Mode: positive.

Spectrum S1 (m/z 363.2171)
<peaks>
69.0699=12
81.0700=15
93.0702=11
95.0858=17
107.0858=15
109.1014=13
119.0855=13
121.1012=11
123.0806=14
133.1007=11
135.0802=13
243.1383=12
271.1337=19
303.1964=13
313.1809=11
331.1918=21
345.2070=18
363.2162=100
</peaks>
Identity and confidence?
Composition C21H31O5+; not identified further. Estimated probability 0.99. It comes off at 9.0 min.
Peak assignments: 363.2162 = C21H31O5+ precursor; 345.2070 = C21H29O4+ loss of H2O; 331.1918 = C20H27O4+ loss of CH4O; 313.1809 = C20H25O3+ loss of CH6O2; 303.1964 = C19H27O3+ loss of C2H4O2; 243.1383 = C16H19O2+; 135.0802 = C9H11O+; 133.1007 = C10H13+; 121.1012 = C9H13+; 119.0855 = C9H11+; 109.1014 = C8H13+; 107.0858 = C8H11+; 95.0858 = C7H11+; 93.0702 = C7H9+; 81.0700 = C6H9+; 69.0699 = C5H9+

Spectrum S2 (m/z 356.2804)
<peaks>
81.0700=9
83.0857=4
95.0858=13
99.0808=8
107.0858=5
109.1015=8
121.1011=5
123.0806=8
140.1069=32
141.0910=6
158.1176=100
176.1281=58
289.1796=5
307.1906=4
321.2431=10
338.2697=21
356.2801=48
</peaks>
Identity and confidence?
Composition C20H38NO4+; not identified further. Estimated probability 1.00. It comes off at 9.0 min.
Peak assignments: 356.2801 = C20H38NO4+ precursor; 338.2697 = C20H36NO3+ loss of H2O; 321.2431 = C20H33O3+ loss of H2O + NH3; 176.1281 = C8H18NO3+; 158.1176 = C8H16NO2+; 141.0910 = C8H13O2+; 140.1069 = C8H14NO+; 121.1011 = C9H13+; 109.1015 = C8H13+; 107.0858 = C8H11+; 99.0808 = C6H11O+; 95.0858 = C7H11+; 83.0857 = C6H11+; 81.0700 = C6H9+

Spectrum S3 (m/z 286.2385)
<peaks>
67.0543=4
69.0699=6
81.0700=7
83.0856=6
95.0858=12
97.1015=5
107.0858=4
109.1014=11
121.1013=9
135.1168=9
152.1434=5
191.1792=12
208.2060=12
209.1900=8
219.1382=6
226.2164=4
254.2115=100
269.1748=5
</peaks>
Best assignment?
Likely formula C16H31NO3 ([M+H]+, ion C16H32NO3+). Estimated probability 0.97. It comes off at 9.0 min.
Peak assignments: 254.2115 = C15H28NO2+ loss of CH4O; 226.2164 = C14H28NO+ loss of C2H4O2; 209.1900 = C14H25O+ loss of C2H7NO2; 208.2060 = C14H26N+ loss of C2H6O3; 191.1792 = C14H23+ loss of C2H9NO3; 152.1434 = C10H18N+; 135.1168 = C10H15+; 121.1013 = C9H13+; 109.1014 = C8H13+; 107.0858 = C8H11+; 97.1015 = C7H13+; 95.0858 = C7H11+; 83.0856 = C6H11+; 81.0700 = C6H9+; 69.0699 = C5H9+; 67.0543 = C5H7+

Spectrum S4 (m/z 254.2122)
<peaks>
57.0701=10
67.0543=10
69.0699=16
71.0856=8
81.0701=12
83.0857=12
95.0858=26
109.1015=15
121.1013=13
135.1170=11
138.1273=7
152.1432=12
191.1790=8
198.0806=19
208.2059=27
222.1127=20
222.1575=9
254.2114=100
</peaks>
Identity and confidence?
Composition C15H28NO2+; not identified further. Estimated probability 0.97. May be an in-source fragment of S3. It comes off at 9.0 min.
Peak assignments: 254.2114 = C15H28NO2+ precursor; 208.2059 = C14H26N+ loss of CH2O2; 191.1790 = C14H23+ loss of CH5NO2; 152.1432 = C10H18N+; 138.1273 = C9H16N+; 135.1170 = C10H15+; 121.1013 = C9H13+; 109.1015 = C8H13+; 95.0858 = C7H11+; 83.0857 = C6H11+; 81.0701 = C6H9+; 71.0856 = C5H11+; 69.0699 = C5H9+; 67.0543 = C5H7+; 57.0701 = C4H9+

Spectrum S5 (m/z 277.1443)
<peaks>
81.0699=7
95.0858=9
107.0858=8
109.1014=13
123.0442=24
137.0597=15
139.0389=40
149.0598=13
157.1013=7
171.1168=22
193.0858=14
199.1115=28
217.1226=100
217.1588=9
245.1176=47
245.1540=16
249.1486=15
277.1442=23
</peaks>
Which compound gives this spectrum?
Composition C16H21O4+; not identified further. Estimated probability 1.00. It comes off at 9.0 min.
Peak assignments: 277.1442 = C16H21O4+ precursor; 249.1486 = C15H21O3+ loss of CO; 245.1176 = C15H17O3+ loss of CH4O; 217.1226 = C14H17O2+ loss of C2H4O2; 199.1115 = C14H15O+ loss of C2H6O3; 193.0858 = C11H13O3+ loss of C5H8O; 171.1168 = C13H15+; 157.1013 = C12H13+; 149.0598 = C9H9O2+; 139.0389 = C7H7O3+; 137.0597 = C8H9O2+; 123.0442 = C7H7O2+; 109.1014 = C8H13+; 107.0858 = C8H11+; 95.0858 = C7H11+; 81.0699 = C6H9+

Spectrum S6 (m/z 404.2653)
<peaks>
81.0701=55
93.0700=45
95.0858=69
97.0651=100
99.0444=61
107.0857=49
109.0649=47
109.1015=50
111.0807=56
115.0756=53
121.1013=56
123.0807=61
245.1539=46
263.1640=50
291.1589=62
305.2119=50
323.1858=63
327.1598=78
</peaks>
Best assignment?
Composition C20H38NO7+; not identified further. Estimated probability 0.99. It comes off at 9.0 min.
Peak assignments: 323.1858 = C18H27O5+ loss of C2H11NO2; 305.2119 = C19H29O3+ loss of CH9NO4; 291.1589 = C17H23O4+; 121.1013 = C9H13+; 115.0756 = C6H11O2+; 111.0807 = C7H11O+; 109.1015 = C8H13+; 109.0649 = C7H9O+; 107.0857 = C8H11+; 99.0444 = C5H7O2+; 97.0651 = C6H9O+; 95.0858 = C7H11+; 93.0700 = C7H9+; 81.0701 = C6H9+

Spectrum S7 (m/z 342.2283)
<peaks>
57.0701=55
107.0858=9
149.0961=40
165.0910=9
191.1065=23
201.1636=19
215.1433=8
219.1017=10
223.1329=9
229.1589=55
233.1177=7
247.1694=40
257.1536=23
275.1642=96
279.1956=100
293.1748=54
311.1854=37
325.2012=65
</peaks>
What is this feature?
Likely formula C18H28O5 ([M+NH4]+, ion C18H32NO5+). Estimated probability 0.99. It comes off at 9.0 min.
Peak assignments: 325.2012 = C18H29O5+ loss of NH3; 311.1854 = C17H27O5+ loss of CH5N; 293.1748 = C17H25O4+ loss of CH7NO; 279.1956 = C17H27O3+ loss of CH5NO2; 275.1642 = C17H23O3+ loss of CH9NO2; 257.1536 = C17H21O2+ loss of CH11NO3; 247.1694 = C16H23O2+ loss of C2H9NO3; 229.1589 = C16H21O+; 223.1329 = C13H19O3+; 215.1433 = C15H19O+; 201.1636 = C15H21+; 165.0910 = C10H13O2+; 149.0961 = C10H13O+; 107.0858 = C8H11+; 57.0701 = C4H9+

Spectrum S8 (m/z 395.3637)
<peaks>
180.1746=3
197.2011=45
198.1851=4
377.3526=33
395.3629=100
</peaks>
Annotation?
Best ion formula, uncertain: C24H47N2O2+. Estimated probability 0.78. It comes off at 9.0 min.
Peak assignments: 395.3629 = C24H47N2O2+ precursor; 377.3526 = C24H45N2O+ loss of H2O; 198.1851 = C12H24NO+; 197.2011 = C12H25N2+; 180.1746 = C12H22N+

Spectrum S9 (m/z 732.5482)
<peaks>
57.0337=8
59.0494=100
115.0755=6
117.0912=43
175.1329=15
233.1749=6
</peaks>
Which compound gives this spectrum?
Best structure, with high confidence: PPG (12), CC(O)COC(C)COC(C)COC(C)COC(C)COC(C)COC(C)COC(C)COC(C)COC(C)COC(C)COC(C)CO (C36H74O13, [M+NH4]+). Likely class: Organooxygen compounds. Estimated probability 0.95. It comes off at 9.0 min.
Peak assignments: 233.1749 = C12H25O4+; 175.1329 = C9H19O3+; 117.0912 = C6H13O2+; 115.0755 = C6H11O2+; 59.0494 = C3H7O+; 57.0337 = C3H5O+
Candidates for C36H74O13 [M+NH4]+, with the chance of each: PPG (12), CC(O)COC(C)COC(C)COC(C)COC(C)COC(C)COC(C)COC(C)COC(C)COC(C)COC(C)COC(C)CO (0.95); none of these (0.05)

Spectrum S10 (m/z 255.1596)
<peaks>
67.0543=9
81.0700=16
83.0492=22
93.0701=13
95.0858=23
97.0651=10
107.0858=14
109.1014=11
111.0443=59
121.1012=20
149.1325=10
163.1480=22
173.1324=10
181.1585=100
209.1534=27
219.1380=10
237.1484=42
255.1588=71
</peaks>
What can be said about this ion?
Composition C14H23O4+; not identified further. Estimated probability 1.00. It comes off at 9.1 min.
Peak assignments: 255.1588 = C14H23O4+ precursor; 237.1484 = C14H21O3+ loss of H2O; 219.1380 = C14H19O2+ loss of 2 H2O; 209.1534 = C13H21O2+ loss of CH2O2; 181.1585 = C12H21O+ loss of C2H2O3; 173.1324 = C13H17+ loss of CH6O4; 163.1480 = C12H19+ loss of C2H4O4; 149.1325 = C11H17+; 121.1012 = C9H13+; 111.0443 = C6H7O2+; 109.1014 = C8H13+; 107.0858 = C8H11+; 97.0651 = C6H9O+; 95.0858 = C7H11+; 93.0701 = C7H9+; 83.0492 = C5H7O+; 81.0700 = C6H9+; 67.0543 = C5H7+

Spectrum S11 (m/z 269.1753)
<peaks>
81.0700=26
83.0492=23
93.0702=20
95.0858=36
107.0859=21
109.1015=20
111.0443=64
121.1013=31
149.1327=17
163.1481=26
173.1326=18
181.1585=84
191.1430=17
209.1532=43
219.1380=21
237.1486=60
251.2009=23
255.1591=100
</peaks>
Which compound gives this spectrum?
Composition C15H25O4+; not identified further. Estimated probability 1.00. It comes off at 9.1 min.
Peak assignments: 255.1591 = C14H23O4+ loss of CH2; 237.1486 = C14H21O3+ loss of CH4O; 219.1380 = C14H19O2+ loss of CH6O2; 209.1532 = C13H21O2+ loss of C2H4O2; 191.1430 = C13H19O+ loss of C2H6O3; 181.1585 = C12H21O+ loss of C3H4O3; 173.1326 = C13H17+ loss of C2H8O4; 163.1481 = C12H19+; 149.1327 = C11H17+; 121.1013 = C9H13+; 111.0443 = C6H7O2+; 109.1015 = C8H13+; 107.0859 = C8H11+; 95.0858 = C7H11+; 93.0702 = C7H9+; 83.0492 = C5H7O+; 81.0700 = C6H9+

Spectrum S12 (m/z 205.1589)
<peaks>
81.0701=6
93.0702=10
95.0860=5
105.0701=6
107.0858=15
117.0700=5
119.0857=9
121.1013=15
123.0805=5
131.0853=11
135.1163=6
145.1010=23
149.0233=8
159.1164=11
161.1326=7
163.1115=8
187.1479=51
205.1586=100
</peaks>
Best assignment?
Composition C14H21O+; not identified further. Estimated probability 1.00. It comes off at 9.1 min.
Peak assignments: 205.1586 = C14H21O+ precursor; 187.1479 = C14H19+ loss of H2O; 163.1115 = C11H15O+ loss of C3H6; 161.1326 = C12H17+ loss of C2H4O; 159.1164 = C12H15+ loss of C2H6O; 145.1010 = C11H13+ loss of C3H8O; 135.1163 = C10H15+ loss of C4H6O; 131.0853 = C10H11+ loss of C4H10O; 121.1013 = C9H13+ loss of C5H8O; 119.0857 = C9H11+ loss of C5H10O; 117.0700 = C9H9+ loss of C5H12O; 107.0858 = C8H11+ loss of C6H10O; 105.0701 = C8H9+; 95.0860 = C7H11+; 93.0702 = C7H9+; 81.0701 = C6H9+

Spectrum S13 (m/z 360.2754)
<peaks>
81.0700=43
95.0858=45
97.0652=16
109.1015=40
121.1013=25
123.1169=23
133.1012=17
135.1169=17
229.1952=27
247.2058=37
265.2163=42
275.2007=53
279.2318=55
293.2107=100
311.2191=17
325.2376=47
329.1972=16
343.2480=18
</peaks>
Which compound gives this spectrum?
Composition C19H38NO5+; not identified further. Estimated probability 1.00. It comes off at 9.1 min.
Peak assignments: 343.2480 = C19H35O5+ loss of NH3; 325.2376 = C19H33O4+ loss of H2O + NH3; 293.2107 = C18H29O3+ loss of CH9NO2; 279.2318 = C18H31O2+ loss of CH7NO3; 275.2007 = C18H27O2+ loss of CH11NO3; 265.2163 = C17H29O2+ loss of C2H9NO3; 247.2058 = C17H27O+; 229.1952 = C17H25+; 135.1169 = C10H15+; 133.1012 = C10H13+; 123.1169 = C9H15+; 121.1013 = C9H13+; 109.1015 = C8H13+; 97.0652 = C6H9O+; 95.0858 = C7H11+; 81.0700 = C6H9+

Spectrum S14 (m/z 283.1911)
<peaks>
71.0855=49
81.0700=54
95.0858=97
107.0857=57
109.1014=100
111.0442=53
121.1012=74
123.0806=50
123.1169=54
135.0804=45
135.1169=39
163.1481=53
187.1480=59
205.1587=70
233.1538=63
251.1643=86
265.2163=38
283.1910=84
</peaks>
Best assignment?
Composition C16H27O4+; not identified further. Estimated probability 1.00. It comes off at 9.1 min.
Peak assignments: 283.1910 = C16H27O4+ precursor; 251.1643 = C15H23O3+ loss of CH4O; 233.1538 = C15H21O2+ loss of CH6O2; 205.1587 = C14H21O+ loss of C2H6O3; 187.1480 = C14H19+ loss of C2H8O4; 163.1481 = C12H19+; 135.1169 = C10H15+; 135.0804 = C9H11O+; 123.1169 = C9H15+; 121.1012 = C9H13+; 111.0442 = C6H7O2+; 109.1014 = C8H13+; 107.0857 = C8H11+; 95.0858 = C7H11+; 81.0700 = C6H9+; 71.0855 = C5H11+

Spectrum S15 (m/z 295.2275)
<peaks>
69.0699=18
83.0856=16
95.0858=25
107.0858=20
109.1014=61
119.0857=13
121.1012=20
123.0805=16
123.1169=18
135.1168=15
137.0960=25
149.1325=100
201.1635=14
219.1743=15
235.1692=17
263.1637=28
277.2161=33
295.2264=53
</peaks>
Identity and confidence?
Composition C18H31O3+; not identified further. Estimated probability 0.99. It comes off at 9.2 min.
Peak assignments: 295.2264 = C18H31O3+ precursor; 277.2161 = C18H29O2+ loss of H2O; 235.1692 = C15H23O2+ loss of C3H8O; 219.1743 = C15H23O+ loss of C3H8O2; 201.1635 = C15H21+ loss of C3H10O3; 149.1325 = C11H17+; 137.0960 = C9H13O+; 135.1168 = C10H15+; 123.1169 = C9H15+; 121.1012 = C9H13+; 119.0857 = C9H11+; 109.1014 = C8H13+; 107.0858 = C8H11+; 95.0858 = C7H11+; 83.0856 = C6H11+; 69.0699 = C5H9+

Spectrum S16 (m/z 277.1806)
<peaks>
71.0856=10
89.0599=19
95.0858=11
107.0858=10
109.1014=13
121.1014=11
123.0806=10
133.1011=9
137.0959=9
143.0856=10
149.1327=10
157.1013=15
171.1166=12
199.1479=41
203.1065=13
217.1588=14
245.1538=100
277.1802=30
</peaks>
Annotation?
Composition C17H25O3+; not identified further. Estimated probability 1.00. It comes off at 9.2 min.
Peak assignments: 277.1802 = C17H25O3+ precursor; 245.1538 = C16H21O2+ loss of CH4O; 217.1588 = C15H21O+ loss of C2H4O2; 203.1065 = C13H15O2+ loss of C4H10O; 199.1479 = C15H19+ loss of C2H6O3; 171.1166 = C13H15+; 157.1013 = C12H13+; 149.1327 = C11H17+; 143.0856 = C11H11+; 137.0959 = C9H13O+; 133.1011 = C10H13+; 121.1014 = C9H13+; 109.1014 = C8H13+; 107.0858 = C8H11+; 95.0858 = C7H11+; 71.0856 = C5H11+

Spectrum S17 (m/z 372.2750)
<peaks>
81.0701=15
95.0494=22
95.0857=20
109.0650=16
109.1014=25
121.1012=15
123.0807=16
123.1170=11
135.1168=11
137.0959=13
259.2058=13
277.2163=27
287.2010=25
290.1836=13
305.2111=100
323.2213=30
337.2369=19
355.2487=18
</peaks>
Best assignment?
Likely formula C20H34O5 ([M+NH4]+, ion C20H38NO5+). Estimated probability 0.97. It comes off at 9.2 min.
Peak assignments: 355.2487 = C20H35O5+ loss of NH3; 337.2369 = C20H33O4+ loss of H2O + NH3; 323.2213 = C19H31O4+ loss of CH7NO; 305.2111 = C19H29O3+ loss of CH9NO2; 287.2010 = C19H27O2+ loss of CH11NO3; 277.2163 = C18H29O2+ loss of C2H9NO3; 259.2058 = C18H27O+; 137.0959 = C9H13O+; 135.1168 = C10H15+; 123.1170 = C9H15+; 121.1012 = C9H13+; 109.1014 = C8H13+; 109.0650 = C7H9O+; 95.0857 = C7H11+; 95.0494 = C6H7O+; 81.0701 = C6H9+

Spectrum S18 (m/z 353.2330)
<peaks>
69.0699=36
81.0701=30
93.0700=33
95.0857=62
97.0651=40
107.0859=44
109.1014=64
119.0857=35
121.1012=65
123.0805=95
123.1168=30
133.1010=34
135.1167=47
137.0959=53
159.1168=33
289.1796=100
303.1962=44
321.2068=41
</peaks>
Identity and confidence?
Composition C20H33O5+; not identified further. Estimated probability 1.00. It comes off at 9.2 min.
Peak assignments: 321.2068 = C19H29O4+ loss of CH4O; 303.1962 = C19H27O3+ loss of CH6O2; 289.1796 = C18H25O3+ loss of C2H8O2; 159.1168 = C12H15+; 137.0959 = C9H13O+; 135.1167 = C10H15+; 133.1010 = C10H13+; 123.1168 = C9H15+; 121.1012 = C9H13+; 119.0857 = C9H11+; 109.1014 = C8H13+; 107.0859 = C8H11+; 97.0651 = C6H9O+; 95.0857 = C7H11+; 93.0700 = C7H9+; 81.0701 = C6H9+; 69.0699 = C5H9+

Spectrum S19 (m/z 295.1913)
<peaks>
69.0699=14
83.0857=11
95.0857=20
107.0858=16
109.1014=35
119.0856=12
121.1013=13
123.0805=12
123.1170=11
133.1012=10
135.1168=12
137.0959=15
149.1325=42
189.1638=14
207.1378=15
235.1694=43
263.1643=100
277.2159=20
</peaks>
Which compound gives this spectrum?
Likely formula C17H26O4 ([M+H]+, ion C17H27O4+). Estimated probability 0.96. It comes off at 9.2 min.
Peak assignments: 263.1643 = C16H23O3+ loss of CH4O; 235.1694 = C15H23O2+ loss of C2H4O2; 207.1378 = C13H19O2+ loss of C4H8O2; 189.1638 = C14H21+; 149.1325 = C11H17+; 137.0959 = C9H13O+; 135.1168 = C10H15+; 133.1012 = C10H13+; 123.1170 = C9H15+; 121.1013 = C9H13+; 119.0856 = C9H11+; 109.1014 = C8H13+; 107.0858 = C8H11+; 95.0857 = C7H11+; 83.0857 = C6H11+; 69.0699 = C5H9+

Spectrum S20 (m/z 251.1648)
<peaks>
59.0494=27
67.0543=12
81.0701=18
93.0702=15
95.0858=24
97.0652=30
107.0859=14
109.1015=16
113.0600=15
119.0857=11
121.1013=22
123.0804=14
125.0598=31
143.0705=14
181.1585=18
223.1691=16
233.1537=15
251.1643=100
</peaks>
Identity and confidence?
Composition C15H23O3+; not identified further. Estimated probability 1.00. It comes off at 9.2 min.
Peak assignments: 251.1643 = C15H23O3+ precursor; 233.1537 = C15H21O2+ loss of H2O; 223.1691 = C14H23O2+ loss of CO; 181.1585 = C12H21O+ loss of C3H2O2; 143.0705 = C7H11O3+; 125.0598 = C7H9O2+; 121.1013 = C9H13+; 119.0857 = C9H11+; 113.0600 = C6H9O2+; 109.1015 = C8H13+; 107.0859 = C8H11+; 97.0652 = C6H9O+; 95.0858 = C7H11+; 93.0702 = C7H9+; 81.0701 = C6H9+; 67.0543 = C5H7+; 59.0494 = C3H7O+

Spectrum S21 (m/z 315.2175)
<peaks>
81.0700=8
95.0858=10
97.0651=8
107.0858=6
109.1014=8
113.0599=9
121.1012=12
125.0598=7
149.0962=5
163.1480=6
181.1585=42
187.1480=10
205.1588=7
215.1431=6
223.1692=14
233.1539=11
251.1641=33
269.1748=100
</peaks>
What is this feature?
Likely formula C17H30O5 ([M+H]+, ion C17H31O5+). Estimated probability 0.94. It comes off at 9.3 min.
Peak assignments: 269.1748 = C15H25O4+ loss of C2H6O; 251.1641 = C15H23O3+ loss of C2H8O2; 233.1539 = C15H21O2+ loss of C2H10O3; 223.1692 = C14H23O2+ loss of C3H8O3; 215.1431 = C15H19O+; 205.1588 = C14H21O+; 187.1480 = C14H19+; 181.1585 = C12H21O+; 163.1480 = C12H19+; 149.0962 = C10H13O+; 125.0598 = C7H9O2+; 121.1012 = C9H13+; 113.0599 = C6H9O2+; 109.1014 = C8H13+; 107.0858 = C8H11+; 97.0651 = C6H9O+; 95.0858 = C7H11+; 81.0700 = C6H9+

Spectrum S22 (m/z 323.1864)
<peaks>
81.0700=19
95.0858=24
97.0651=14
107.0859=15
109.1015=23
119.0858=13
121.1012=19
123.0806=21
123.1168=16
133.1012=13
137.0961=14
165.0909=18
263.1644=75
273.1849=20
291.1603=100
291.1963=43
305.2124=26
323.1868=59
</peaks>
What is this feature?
Composition C18H27O5+; not identified further. Estimated probability 0.98. It comes off at 9.3 min.
Peak assignments: 323.1868 = C18H27O5+ precursor; 291.1603 = C17H23O4+ loss of CH4O; 263.1644 = C16H23O3+ loss of C2H4O2; 165.0909 = C10H13O2+; 137.0961 = C9H13O+; 133.1012 = C10H13+; 123.1168 = C9H15+; 121.1012 = C9H13+; 119.0858 = C9H11+; 109.1015 = C8H13+; 107.0859 = C8H11+; 97.0651 = C6H9O+; 95.0858 = C7H11+; 81.0700 = C6H9+

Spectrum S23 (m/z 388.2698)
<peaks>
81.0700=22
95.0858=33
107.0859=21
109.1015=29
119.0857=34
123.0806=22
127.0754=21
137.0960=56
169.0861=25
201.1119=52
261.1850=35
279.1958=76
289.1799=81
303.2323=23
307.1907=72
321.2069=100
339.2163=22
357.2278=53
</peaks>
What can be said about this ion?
Likely formula C20H34O6 ([M+NH4]+, ion C20H38NO6+). Estimated probability 0.93. It comes off at 9.3 min.
Peak assignments: 357.2278 = C19H33O6+ loss of CH5N; 339.2163 = C19H31O5+ loss of CH7NO; 321.2069 = C19H29O4+ loss of CH9NO2; 307.1907 = C18H27O4+ loss of C2H11NO2; 289.1799 = C18H25O3+ loss of C2H13NO3; 279.1958 = C17H27O3+; 261.1850 = C17H25O2+; 201.1119 = C10H17O4+; 169.0861 = C9H13O3+; 137.0960 = C9H13O+; 127.0754 = C7H11O2+; 119.0857 = C9H11+; 109.1015 = C8H13+; 107.0859 = C8H11+; 95.0858 = C7H11+; 81.0700 = C6H9+

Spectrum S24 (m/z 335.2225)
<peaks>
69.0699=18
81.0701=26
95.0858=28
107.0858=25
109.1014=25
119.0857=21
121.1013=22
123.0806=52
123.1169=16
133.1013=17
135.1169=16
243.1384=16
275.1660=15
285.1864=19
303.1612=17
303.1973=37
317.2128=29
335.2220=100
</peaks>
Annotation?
Composition C20H31O4+; not identified further. Estimated probability 1.00. It comes off at 9.3 min.
Peak assignments: 335.2220 = C20H31O4+ precursor; 317.2128 = C20H29O3+ loss of H2O; 285.1864 = C19H25O2+ loss of CH6O2; 135.1169 = C10H15+; 133.1013 = C10H13+; 123.1169 = C9H15+; 121.1013 = C9H13+; 119.0857 = C9H11+; 109.1014 = C8H13+; 107.0858 = C8H11+; 95.0858 = C7H11+; 81.0701 = C6H9+; 69.0699 = C5H9+

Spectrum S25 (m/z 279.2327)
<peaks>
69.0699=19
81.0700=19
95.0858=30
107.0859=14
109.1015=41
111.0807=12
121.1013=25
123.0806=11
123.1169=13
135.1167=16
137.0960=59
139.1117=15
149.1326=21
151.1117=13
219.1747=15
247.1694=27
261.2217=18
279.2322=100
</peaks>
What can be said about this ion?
Composition C18H31O2+; not identified further. Estimated probability 0.99. It comes off at 9.3 min.
Peak assignments: 279.2322 = C18H31O2+ precursor; 261.2217 = C18H29O+ loss of H2O; 219.1747 = C15H23O+ loss of C3H8O; 151.1117 = C10H15O+; 149.1326 = C11H17+; 139.1117 = C9H15O+; 137.0960 = C9H13O+; 135.1167 = C10H15+; 123.1169 = C9H15+; 121.1013 = C9H13+; 111.0807 = C7H11O+; 109.1015 = C8H13+; 107.0859 = C8H11+; 95.0858 = C7H11+; 81.0700 = C6H9+; 69.0699 = C5H9+

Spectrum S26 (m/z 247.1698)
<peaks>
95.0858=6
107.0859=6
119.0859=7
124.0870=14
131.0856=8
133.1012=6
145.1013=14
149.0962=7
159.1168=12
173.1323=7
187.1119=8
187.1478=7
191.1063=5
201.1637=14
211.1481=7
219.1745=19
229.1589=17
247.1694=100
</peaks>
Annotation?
Composition C16H23O2+; not identified further. Estimated probability 1.00. It comes off at 9.4 min.
Peak assignments: 247.1694 = C16H23O2+ precursor; 229.1589 = C16H21O+ loss of H2O; 219.1745 = C15H23O+ loss of CO; 211.1481 = C16H19+ loss of 2 H2O; 201.1637 = C15H21+ loss of CH2O2; 191.1063 = C12H15O2+ loss of C4H8; 187.1478 = C14H19+ loss of C2H4O2; 187.1119 = C13H15O+ loss of C3H8O; 173.1323 = C13H17+ loss of C3H6O2; 159.1168 = C12H15+ loss of C4H8O2; 149.0962 = C10H13O+ loss of C6H10O; 145.1013 = C11H13+; 133.1012 = C10H13+; 131.0856 = C10H11+; 119.0859 = C9H11+; 107.0859 = C8H11+; 95.0858 = C7H11+

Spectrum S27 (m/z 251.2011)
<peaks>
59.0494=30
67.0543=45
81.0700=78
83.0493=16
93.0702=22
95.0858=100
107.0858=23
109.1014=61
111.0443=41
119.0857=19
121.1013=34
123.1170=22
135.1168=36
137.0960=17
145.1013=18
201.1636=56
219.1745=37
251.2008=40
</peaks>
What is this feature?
Composition C16H27O2+; not identified further. Estimated probability 1.00. It comes off at 9.4 min.
Peak assignments: 251.2008 = C16H27O2+ precursor; 219.1745 = C15H23O+ loss of CH4O; 201.1636 = C15H21+ loss of CH6O2; 137.0960 = C9H13O+; 135.1168 = C10H15+; 123.1170 = C9H15+; 121.1013 = C9H13+; 119.0857 = C9H11+; 111.0443 = C6H7O2+; 109.1014 = C8H13+; 107.0858 = C8H11+; 95.0858 = C7H11+; 93.0702 = C7H9+; 83.0493 = C5H7O+; 81.0700 = C6H9+; 67.0543 = C5H7+; 59.0494 = C3H7O+

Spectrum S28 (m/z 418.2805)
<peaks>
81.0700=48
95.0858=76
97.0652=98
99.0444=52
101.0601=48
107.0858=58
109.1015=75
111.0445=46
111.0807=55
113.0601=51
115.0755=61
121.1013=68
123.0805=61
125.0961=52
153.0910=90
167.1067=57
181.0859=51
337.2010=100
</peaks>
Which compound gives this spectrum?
Likely formula C21H36O7 ([M+NH4]+, ion C21H40NO7+). Estimated probability 0.97. It comes off at 9.4 min.
Peak assignments: 337.2010 = C19H29O5+ loss of C2H11NO2; 181.0859 = C10H13O3+; 167.1067 = C10H15O2+; 153.0910 = C9H13O2+; 125.0961 = C8H13O+; 121.1013 = C9H13+; 115.0755 = C6H11O2+; 113.0601 = C6H9O2+; 111.0807 = C7H11O+; 111.0445 = C6H7O2+; 109.1015 = C8H13+; 107.0858 = C8H11+; 101.0601 = C5H9O2+; 99.0444 = C5H7O2+; 97.0652 = C6H9O+; 95.0858 = C7H11+; 81.0700 = C6H9+

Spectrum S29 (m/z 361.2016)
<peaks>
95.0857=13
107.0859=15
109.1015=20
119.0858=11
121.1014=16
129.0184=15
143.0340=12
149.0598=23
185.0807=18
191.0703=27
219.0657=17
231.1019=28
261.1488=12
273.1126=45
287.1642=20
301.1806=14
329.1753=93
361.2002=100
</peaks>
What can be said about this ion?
Composition C21H29O5+; not identified further. Estimated probability 1.00. It comes off at 9.4 min.
Peak assignments: 361.2002 = C21H29O5+ precursor; 329.1753 = C20H25O4+ loss of CH4O; 301.1806 = C19H25O3+ loss of C2H4O2; 287.1642 = C18H23O3+ loss of C3H6O2; 273.1126 = C16H17O4+ loss of C5H12O; 261.1488 = C16H21O3+; 231.1019 = C14H15O3+; 219.0657 = C12H11O4+; 191.0703 = C11H11O3+; 185.0807 = C9H13O4+; 149.0598 = C9H9O2+; 143.0340 = C6H7O4+; 129.0184 = C5H5O4+; 121.1014 = C9H13+; 119.0858 = C9H11+; 109.1015 = C8H13+; 107.0859 = C8H11+; 95.0857 = C7H11+

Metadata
Listed for the study as a whole: environmental samples, Synechococcus
MS platform: Q Exactive
Method: positive mode, Q Exactive, MS2 DDA
Material: marine DOM extract with 5 ug/mL algae extract added
Project: DOM LCMS Interlab Ring Trial - Lab 2
Keywords: Interlab DOM LCMS ring trial
